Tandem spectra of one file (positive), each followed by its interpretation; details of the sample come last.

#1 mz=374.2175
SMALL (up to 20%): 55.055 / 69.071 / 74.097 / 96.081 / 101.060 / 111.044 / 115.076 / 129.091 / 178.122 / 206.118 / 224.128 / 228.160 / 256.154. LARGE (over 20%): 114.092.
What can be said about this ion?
Fragment formulas: 224.128 C12H18NO3+, 114.092 C6H12NO+, 96.081 C6H10N+. C18H32NO7+; most likely C18H31NO7 as [M+H]+. No structure assigned. Retention 349 s.

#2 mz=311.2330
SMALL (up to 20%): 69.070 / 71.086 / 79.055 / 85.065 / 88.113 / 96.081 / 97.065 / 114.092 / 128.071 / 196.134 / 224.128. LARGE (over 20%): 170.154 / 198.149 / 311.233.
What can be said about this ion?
Assigned ions: 224.128 C12H18NO3+, 198.149 C11H20NO2+, 170.154 C10H20NO+. Composition C17H31N2O3+; not identified further. Retention 353 s.

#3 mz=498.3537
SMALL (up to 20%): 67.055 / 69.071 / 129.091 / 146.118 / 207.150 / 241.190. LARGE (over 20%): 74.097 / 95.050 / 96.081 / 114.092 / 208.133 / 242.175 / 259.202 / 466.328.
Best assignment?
Assigned ions: 208.133 C12H18NO2+, 114.092 C6H12NO+, 96.081 C6H10N+. C26H48N3O6+; most likely C26H47N3O6 as [M+H]+. No structure assigned. Class: Fatty Acyls. Retention 359 s.

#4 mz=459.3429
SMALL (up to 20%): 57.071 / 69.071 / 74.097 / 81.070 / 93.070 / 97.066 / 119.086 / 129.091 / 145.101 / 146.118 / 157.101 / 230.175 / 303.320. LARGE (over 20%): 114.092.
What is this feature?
Assigned ions: 230.175 C12H24NO3+, 146.118 C7H16NO2+, 114.092 C6H12NO+. Composition C24H47N2O6+; not identified further. Retention 359 s.
Possible structures for C12H23NO3 [2M+H]+ (probability): 6-(hexanoylamino)hexanoic acid, CCCCCC(=O)NCCCCCC(=O)O (0.29); methyl 6-(pentanoylamino)hexanoate, CCCCC(=O)NCCCCCC(=O)OC (0.08); 6-(4-methylpentanoylamino)hexanoic acid, CC(C)CCC(=O)NCCCCCC(=O)O (0.06); 6-(3-methylpentanoylamino)hexanoic acid, CCC(C)CC(=O)NCCCCCC(=O)O (0.05); not listed (0.52)

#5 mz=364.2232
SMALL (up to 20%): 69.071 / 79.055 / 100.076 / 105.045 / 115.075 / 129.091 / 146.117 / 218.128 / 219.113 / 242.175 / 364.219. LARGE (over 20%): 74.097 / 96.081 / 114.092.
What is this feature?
Peaks explained: 219.113 C12H15N2O2+, 114.092 C6H12NO+, 96.081 C6H10N+, 74.097 C4H12N+. C19H30N3O4+; most likely C19H29N3O4 as [M+H]+. No structure assigned. Class: Pyridines and derivatives. Retention 363 s.
Possible structures for C19H29N3O4 [M+H]+ (probability): COC(=O)CCCCCNC(=O)CCCCCNC(=O)c1ccccn1 (in silico) (0.17); not listed (0.83)

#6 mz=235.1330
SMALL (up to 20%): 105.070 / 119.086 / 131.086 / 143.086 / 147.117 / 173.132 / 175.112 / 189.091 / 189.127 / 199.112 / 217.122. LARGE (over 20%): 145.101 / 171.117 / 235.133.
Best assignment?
Assigned ions: 171.117 C13H15+, 145.101 C11H13+. C14H19O3+; most likely C14H18O3 as [M+H]+. No structure assigned. Retention 364 s.

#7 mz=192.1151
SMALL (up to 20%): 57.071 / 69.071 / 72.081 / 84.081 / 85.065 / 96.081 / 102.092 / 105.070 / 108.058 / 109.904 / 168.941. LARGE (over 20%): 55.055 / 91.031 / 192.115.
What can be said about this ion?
Main product ions: 102.092 C5H12NO+, 96.081 C6H10N+, 91.031 C4H8Cl+, 85.065 C5H9O+, 57.071 C4H9+, 55.055 C4H7+. C9H19ClNO+; most likely C9H18ClNO as [M+H]+. No structure assigned. Retention 368 s.
Possible structures for C9H18ClNO [M+H]+ (probability): N-(4-chlorobutyl)pentanamide, CCCCC(=O)NCCCCCl (0.43); N-(4-chlorobutyl)-3-methylbutanamide, CC(C)CC(=O)NCCCCCl (0.18); not listed (0.39)

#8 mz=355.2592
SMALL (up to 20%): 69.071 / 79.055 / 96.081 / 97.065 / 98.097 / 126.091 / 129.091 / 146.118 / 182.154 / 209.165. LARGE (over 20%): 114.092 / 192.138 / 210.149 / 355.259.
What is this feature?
Assigned ions: 210.149 C12H20NO2+, 209.165 C12H21N2O+, 192.138 C12H18NO+, 114.092 C6H12NO+. Composition C19H35N2O4+; not identified further. Retention 372 s.

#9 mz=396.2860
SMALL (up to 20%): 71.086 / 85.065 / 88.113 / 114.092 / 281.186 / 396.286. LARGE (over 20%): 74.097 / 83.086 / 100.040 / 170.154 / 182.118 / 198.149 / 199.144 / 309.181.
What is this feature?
Assigned ions: 198.149 C11H20NO2+, 170.154 C10H20NO+. Composition C21H38N3O4+; not identified further. Retention 376 s.

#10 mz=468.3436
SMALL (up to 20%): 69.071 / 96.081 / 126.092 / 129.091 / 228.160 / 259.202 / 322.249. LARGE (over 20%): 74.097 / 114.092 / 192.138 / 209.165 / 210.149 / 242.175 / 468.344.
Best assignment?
Main product ions: 210.149 C12H20NO2+, 192.138 C12H18NO+, 114.092 C6H12NO+. Ion formula probably C25H46N3O5+. Retention 380 s.

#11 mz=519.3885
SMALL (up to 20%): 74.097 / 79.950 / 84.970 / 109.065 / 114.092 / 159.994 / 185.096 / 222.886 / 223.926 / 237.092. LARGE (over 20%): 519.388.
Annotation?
C27H52N4NaO4+; most likely C27H52N4O4 as [M+Na]+. No structure assigned. Class: Fatty Acyls. This ion alone may not settle the call. Retention 385 s.

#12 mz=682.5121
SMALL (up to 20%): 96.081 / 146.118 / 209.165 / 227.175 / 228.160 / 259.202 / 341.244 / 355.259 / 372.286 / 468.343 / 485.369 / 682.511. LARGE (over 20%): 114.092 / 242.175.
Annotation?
Peaks explained: 355.259 C19H35N2O4+, 242.175 C13H24NO3+, 228.160 C12H22NO3+, 114.092 C6H12NO+. C36H68N5O7+; most likely C36H67N5O7 as [M+H]+. No structure assigned. Class: Fatty Acyls. Retention 392 s.

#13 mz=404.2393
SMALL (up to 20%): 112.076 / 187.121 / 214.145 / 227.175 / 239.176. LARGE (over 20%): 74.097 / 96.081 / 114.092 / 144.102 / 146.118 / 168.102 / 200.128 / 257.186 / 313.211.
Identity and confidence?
C18H34N3O7+; most likely C18H33N3O7 as [M+H]+. No structure assigned. Retention 393 s.

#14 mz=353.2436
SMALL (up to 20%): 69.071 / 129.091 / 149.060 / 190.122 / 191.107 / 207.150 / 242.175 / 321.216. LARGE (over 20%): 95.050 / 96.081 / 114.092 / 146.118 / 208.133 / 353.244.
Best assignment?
Assigned ions: 208.133 C12H18NO2+, 114.092 C6H12NO+, 96.081 C6H10N+, 95.050 C6H7O+. C19H33N2O4+; most likely C19H32N2O4 as [M+H]+. No structure assigned. Class: Fatty Acyls. Retention 397 s.

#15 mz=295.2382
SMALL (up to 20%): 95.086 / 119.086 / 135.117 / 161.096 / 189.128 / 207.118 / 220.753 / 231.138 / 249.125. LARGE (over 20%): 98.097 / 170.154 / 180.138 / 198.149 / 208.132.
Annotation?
Assigned ions: 198.149 C11H20NO2+, 170.154 C10H20NO+. Composition C17H31N2O2+; not identified further. Retention 405 s.

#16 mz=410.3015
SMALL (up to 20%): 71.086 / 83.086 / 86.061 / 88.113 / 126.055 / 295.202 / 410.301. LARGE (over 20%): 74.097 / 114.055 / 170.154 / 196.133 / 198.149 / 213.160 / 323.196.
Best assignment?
Main product ions: 198.149 C11H20NO2+, 196.133 C11H18NO2+. Ion formula probably C22H40N3O4+. Retention 409 s.

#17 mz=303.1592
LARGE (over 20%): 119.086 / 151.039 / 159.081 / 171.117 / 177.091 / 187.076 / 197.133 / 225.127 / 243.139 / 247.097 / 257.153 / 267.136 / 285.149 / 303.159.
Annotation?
Fragment formulas: 285.149 C18H21O3+, 247.097 C14H15O4+, 243.139 C16H19O2+, 187.076 C12H11O2+, 171.117 C13H15+, 159.081 C11H11O+. Composition C18H23O4+; not identified further. Retention 411 s.

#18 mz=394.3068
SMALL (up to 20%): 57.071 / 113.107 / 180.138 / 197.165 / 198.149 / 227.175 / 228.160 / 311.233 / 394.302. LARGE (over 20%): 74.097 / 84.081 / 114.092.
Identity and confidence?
Fragments: 228.160 C12H22NO3+, 114.092 C6H12NO+, 84.081 C5H10N+, 74.097 C4H12N+. Formula only (level 4): C22H39N3O3, [M+H]+. Retention 416 s.

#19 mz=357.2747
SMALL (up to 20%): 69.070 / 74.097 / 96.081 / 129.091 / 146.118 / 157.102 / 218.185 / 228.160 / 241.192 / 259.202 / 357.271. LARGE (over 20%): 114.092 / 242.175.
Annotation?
Fragment formulas: 259.202 C13H27N2O3+, 242.175 C13H24NO3+, 146.118 C7H16NO2+, 114.092 C6H12NO+. C19H37N2O4+; most likely C19H36N2O4 as [M+H]+. No structure assigned. Class: Fatty Acyls. Retention 419 s.

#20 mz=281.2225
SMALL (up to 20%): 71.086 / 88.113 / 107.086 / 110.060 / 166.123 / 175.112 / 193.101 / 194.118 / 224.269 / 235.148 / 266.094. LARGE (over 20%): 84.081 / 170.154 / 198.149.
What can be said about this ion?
Assigned ions: 198.149 C11H20NO2+, 170.154 C10H20NO+, 84.081 C5H10N+. Composition C16H29N2O2+; not identified further. Retention 443 s.

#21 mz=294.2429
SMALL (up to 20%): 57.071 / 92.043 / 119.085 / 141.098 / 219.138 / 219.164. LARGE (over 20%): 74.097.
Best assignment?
Main product ions: 74.097 C4H12N+, 57.071 C4H9+. Composition C18H32NO2+; not identified further. Retention 447 s.

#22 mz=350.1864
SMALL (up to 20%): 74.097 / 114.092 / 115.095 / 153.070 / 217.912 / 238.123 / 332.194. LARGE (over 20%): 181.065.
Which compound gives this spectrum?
Assigned ions: 181.065 C13H9O+, 74.097 C4H12N+. Ion formula probably C21H24N3O2+. Retention 460 s.

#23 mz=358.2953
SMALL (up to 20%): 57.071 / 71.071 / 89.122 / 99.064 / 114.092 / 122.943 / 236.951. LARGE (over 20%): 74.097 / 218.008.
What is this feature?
Fragments: 114.092 C6H12NO+, 74.097 C4H12N+, 57.071 C4H9+. Composition C20H40NO4+; not identified further. Retention 486 s.

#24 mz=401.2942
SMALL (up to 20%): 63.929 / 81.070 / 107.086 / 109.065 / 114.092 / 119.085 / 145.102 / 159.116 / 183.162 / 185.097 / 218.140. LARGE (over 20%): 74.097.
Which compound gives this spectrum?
Unknown. Retention 506 s.

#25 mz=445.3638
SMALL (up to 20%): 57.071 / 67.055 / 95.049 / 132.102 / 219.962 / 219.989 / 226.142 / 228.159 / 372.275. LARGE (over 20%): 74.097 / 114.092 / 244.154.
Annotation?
The ion is best explained as C24H49N2O5+. Retention 506 s.

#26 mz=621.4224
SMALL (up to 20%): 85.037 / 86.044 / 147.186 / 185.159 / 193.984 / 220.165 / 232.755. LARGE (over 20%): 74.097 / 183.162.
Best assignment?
No confident match or formula. Retention 548 s.

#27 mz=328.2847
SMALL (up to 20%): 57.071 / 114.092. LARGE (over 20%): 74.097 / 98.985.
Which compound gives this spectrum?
Fragment formulas: 74.097 C4H12N+, 57.071 C4H9+. Composition C19H38NO3+; not identified further. Retention 555 s.

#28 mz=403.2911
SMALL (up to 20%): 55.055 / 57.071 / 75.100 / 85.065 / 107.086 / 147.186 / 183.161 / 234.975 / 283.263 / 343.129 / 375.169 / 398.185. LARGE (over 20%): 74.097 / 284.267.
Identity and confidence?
No confident match or formula. Retention 560 s.

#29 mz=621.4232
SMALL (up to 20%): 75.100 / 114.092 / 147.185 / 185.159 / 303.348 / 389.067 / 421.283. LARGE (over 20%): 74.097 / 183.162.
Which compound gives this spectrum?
Unknown. Retention 566 s.

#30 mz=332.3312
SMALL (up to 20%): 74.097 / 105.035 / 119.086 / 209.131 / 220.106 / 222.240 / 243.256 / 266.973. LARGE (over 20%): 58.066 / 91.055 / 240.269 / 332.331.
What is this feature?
Fragments: 240.269 C16H34N+, 91.055 C7H7+, 58.066 C3H8N+. Composition C23H42N+; not identified further. Class: Benzene and substituted derivatives. Retention 568 s.

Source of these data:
Source given for the study: environmental samples
Acquired on: Q Exactive
This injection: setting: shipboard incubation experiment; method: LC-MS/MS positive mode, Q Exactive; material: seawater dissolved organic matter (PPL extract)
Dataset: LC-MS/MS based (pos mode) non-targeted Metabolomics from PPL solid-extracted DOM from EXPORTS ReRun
Tags: dom, EXPORTS, Marine Metabolomics
Repository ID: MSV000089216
